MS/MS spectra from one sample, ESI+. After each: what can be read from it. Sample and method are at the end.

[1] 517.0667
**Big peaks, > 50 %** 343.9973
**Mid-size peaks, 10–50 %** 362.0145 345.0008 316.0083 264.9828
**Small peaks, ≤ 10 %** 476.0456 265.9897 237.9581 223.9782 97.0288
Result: No confident match or formula. Observed at 57 s.

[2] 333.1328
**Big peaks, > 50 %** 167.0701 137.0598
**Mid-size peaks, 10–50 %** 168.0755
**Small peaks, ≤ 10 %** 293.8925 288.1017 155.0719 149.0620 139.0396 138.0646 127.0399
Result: Ion formula C18H21O6+; adduct and structure open. Confidence 1.00. Observed at 59 s.
Fragment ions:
  167.0701 C9H11O3+
  139.0396 C7H7O3+
  137.0598 C8H9O2+
  127.0399 C6H7O3+

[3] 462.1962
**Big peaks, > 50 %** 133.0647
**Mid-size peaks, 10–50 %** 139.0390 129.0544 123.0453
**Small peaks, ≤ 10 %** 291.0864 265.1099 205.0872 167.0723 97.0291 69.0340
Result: Likely formula C20H28O11 ([M+NH4]+, ion C20H32NO11+). Confidence 0.94. Observed at 65 s.
Fragment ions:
  205.0872 C12H13O3+
  139.0390 C7H7O3+
  133.0647 C9H9O+
  129.0544 C6H9O3+
  123.0453 C7H7O2+
  97.0291 C5H5O2+
  69.0340 C4H5O+

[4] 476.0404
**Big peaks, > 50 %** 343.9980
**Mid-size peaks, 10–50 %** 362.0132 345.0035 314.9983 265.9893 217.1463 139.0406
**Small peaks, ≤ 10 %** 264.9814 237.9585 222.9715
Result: Unknown. Observed at 73 s.

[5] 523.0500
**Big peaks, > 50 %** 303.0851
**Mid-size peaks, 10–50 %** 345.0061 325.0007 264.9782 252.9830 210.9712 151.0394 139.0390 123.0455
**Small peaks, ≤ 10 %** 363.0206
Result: Unassigned. Observed at 75 s.

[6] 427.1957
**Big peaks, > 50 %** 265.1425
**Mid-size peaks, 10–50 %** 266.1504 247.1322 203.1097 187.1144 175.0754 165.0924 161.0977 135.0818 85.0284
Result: Likely formula C21H30O9 ([M+H]+, ion C21H31O9+). Confidence 0.92. Observed at 82 s.
Fragment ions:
  265.1425 C15H21O4+
  247.1322 C15H19O3+
  175.0754 C11H11O2+
  85.0284 C4H5O2+

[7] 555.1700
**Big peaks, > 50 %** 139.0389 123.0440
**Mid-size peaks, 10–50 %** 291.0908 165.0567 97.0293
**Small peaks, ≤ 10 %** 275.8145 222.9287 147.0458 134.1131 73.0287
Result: Ion formula C25H31O14+; adduct and structure open. Likely class: Flavonoids. Confidence 0.99. Observed at 87 s.
Fragment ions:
  291.0908 C8H19O11+
  139.0389 C7H7O3+
  123.0440 C7H7O2+
  97.0293 C5H5O2+
  73.0287 C3H5O2+

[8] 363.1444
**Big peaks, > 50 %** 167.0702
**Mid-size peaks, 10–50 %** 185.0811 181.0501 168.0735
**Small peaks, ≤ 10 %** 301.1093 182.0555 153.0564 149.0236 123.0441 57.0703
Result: Likely formula C19H22O7 ([M+H]+, ion C19H23O7+). Confidence 0.93. Observed at 93 s.
Fragment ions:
  301.1093 C17H17O5+
  185.0811 C9H13O4+
  181.0501 C9H9O4+
  167.0702 C9H11O3+
  149.0236 C8H5O3+
  123.0441 C7H7O2+
  57.0703 C4H9+

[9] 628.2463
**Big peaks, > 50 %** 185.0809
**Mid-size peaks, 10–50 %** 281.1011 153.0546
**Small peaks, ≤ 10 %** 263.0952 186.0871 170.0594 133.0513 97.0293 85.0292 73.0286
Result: Likely formula C25H38O17 ([M+NH4]+, ion C25H42NO17+). Confidence 0.99. Observed at 93 s.
Chance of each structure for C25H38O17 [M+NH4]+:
  COc1cc(OC2OC(COC3OCC(O)C(O)C3O)C(OC3OCC(O)C(O)C3O)C(O)C2O)cc(OC)c1OC (in silico) 4%
  COc1cc(OC2OC(COC3OCC(O)C(O)C3O)C(O)C(O)C2OC2OCC(O)C(O)C2O)cc(OC)c1OC (in silico) 3%
  COc1cc(OC2OC(COC3OCC(OC4OCC(O)C(O)C4O)C(O)C3O)C(O)C(O)C2O)cc(OC)c1OC (in silico) 3%
  none of these 90%
Fragment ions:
  281.1011 C14H17O6+
  185.0809 C9H13O4+
  170.0594 C11H8NO+
  153.0546 C8H9O3+
  97.0293 C5H5O2+
  85.0292 C4H5O2+
  73.0286 C3H5O2+

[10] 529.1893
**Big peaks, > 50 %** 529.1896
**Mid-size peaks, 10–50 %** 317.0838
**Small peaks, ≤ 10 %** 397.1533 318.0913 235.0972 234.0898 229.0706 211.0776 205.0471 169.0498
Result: Likely formula C22H34O13 ([M+Na]+, ion C22H34NaO13+). Confidence 0.93. Observed at 105 s.
Fragment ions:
  529.1896 C22H34NaO13+ precursor
  235.0972 C13H15O4+
  229.0706 C10H13O6+
  205.0471 C9H10NaO4+
  169.0498 C8H9O4+

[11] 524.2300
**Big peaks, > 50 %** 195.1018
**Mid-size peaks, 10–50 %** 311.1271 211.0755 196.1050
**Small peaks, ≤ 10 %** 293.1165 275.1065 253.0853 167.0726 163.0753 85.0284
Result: Likely formula C22H34O13 ([M+NH4]+, ion C22H38NO13+). Confidence 0.94. Observed at 106 s.
Fragment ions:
  253.0853 C16H13O3+
  211.0755 C14H11O2+
  195.1018 C11H15O3+
  163.0753 C10H11O2+
  85.0284 C4H5O2+

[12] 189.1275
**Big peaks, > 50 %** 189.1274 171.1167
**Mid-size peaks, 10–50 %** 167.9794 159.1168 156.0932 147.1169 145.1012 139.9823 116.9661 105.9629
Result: Ion formula C13H17O+; adduct and structure open. Confidence 1.00. Observed at 115 s.
Fragment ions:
  189.1274 C13H17O+ precursor
  171.1167 C13H15+
  159.1168 C12H15+
  147.1169 C11H15+
  145.1012 C11H13+

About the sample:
Organism or sample type: Homo sapiens
Mass spectrometer: Q Exactive
Preparation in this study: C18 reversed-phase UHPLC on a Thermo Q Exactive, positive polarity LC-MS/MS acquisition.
Method: C18 RP-UHPLC, positive mode, Q Exactive
Material: feces
Project: ONR HumanStudy
